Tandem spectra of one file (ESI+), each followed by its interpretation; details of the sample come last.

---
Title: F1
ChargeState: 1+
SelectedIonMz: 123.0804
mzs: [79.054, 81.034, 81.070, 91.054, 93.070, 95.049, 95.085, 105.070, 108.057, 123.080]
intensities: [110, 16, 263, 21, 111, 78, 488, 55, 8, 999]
ann: ["C6H7+ loss of C2H4O", null, "C6H9+ loss of C2H2O", "C7H7+ loss of CH4O", "C7H9+ loss of CH2O", "C6H7O+ loss of C2H4", "C7H11+ loss of CO", "C8H9+ loss of H2O", null, null]
Result: Composition C8H11O+; not identified further. (p = 1.00). Retention time: 75 s.

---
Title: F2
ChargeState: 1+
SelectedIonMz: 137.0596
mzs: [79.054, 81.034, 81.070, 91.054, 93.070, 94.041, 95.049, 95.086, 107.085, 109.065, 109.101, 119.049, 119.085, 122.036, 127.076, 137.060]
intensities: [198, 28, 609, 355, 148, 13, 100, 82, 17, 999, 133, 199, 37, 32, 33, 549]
ann: ["C6H7+ loss of C2H2O2", null, "C6H9+ loss of C2O2", "C7H7+ loss of CH2O2", "C7H9+ loss of CO2", null, "C6H7O+ loss of C2H2O", null, null, "C7H9O+ loss of CO", null, "C8H7O+ loss of H2O", null, null, null, "C8H9O2+ precursor"]
Result: Composition C8H9O2+; not identified further. (p = 1.00). Retention time: 74 s.

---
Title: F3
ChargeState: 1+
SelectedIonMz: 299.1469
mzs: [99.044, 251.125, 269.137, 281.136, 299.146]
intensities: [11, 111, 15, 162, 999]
ann: ["C5H7O2+", "C12H20NaO4+ loss of CH4O2", "C12H22NaO5+ loss of CH2O", "C13H22NaO5+ loss of H2O", "C13H24NaO6+ precursor"]
Result: Ion C13H24NaO6+, likely [M+Na]+ of C13H24O6; structure open. (p = 0.96). Retention time: 77 s.

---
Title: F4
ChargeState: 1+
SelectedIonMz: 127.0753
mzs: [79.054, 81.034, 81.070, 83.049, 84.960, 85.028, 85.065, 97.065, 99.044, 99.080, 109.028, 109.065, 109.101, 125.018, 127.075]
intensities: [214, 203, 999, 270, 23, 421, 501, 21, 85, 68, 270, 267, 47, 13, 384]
ann: ["C6H7+ loss of CH4O2", "C5H5O+ loss of C2H6O", "C6H9+ loss of CH2O2", "C5H7O+ loss of C2H4O", null, "C4H5O2+ loss of C3H6", "C5H9O+ loss of C2H2O", null, "C5H7O2+ loss of C2H4", "C6H11O+ loss of CO", null, "C7H9O+ loss of H2O", null, null, "C7H11O2+ precursor"]
Result: Composition C7H11O2+; not identified further. (p = 1.00). Retention time: 76 s.

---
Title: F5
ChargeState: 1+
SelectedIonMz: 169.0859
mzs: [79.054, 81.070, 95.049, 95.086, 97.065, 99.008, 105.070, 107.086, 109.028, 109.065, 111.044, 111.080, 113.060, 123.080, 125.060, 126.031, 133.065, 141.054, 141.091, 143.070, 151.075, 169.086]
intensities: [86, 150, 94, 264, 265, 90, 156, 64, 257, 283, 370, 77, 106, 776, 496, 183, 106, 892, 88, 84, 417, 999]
ann: ["C6H7+ loss of C3H6O3", "C6H9+ loss of C3H4O3", "C6H7O+ loss of C3H6O2", "C7H11+ loss of C2H2O3", "C6H9O+ loss of C3H4O2", "C4H3O3+ loss of C5H10", "C8H9+ loss of CH2O2 + H2O", "C8H11+ loss of CH2O3", "C6H5O2+ loss of C3H8O", "C7H9O+ loss of C2H4O2", "C6H7O2+ loss of C3H6O", "C7H11O+ loss of C2H2O2", "C6H9O2+ loss of C3H4O", null, "C7H9O2+ loss of C2H4O", "C6H6O3+•", "C9H9O+ loss of 2 H2O", "C7H9O3+ loss of C2H4", "C8H13O2+ loss of CO", "C7H11O3+ loss of C2H2", "C9H11O2+ loss of H2O", "C9H13O3+ precursor"]
Result: Composition C9H13O3+; not identified further. (p = 1.00). Retention time: 75 s.

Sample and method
Organism listed for the study: Homo sapiens
Acquired on: Q Exactive
Sample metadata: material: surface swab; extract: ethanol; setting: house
Dataset: Homechem LCMS data
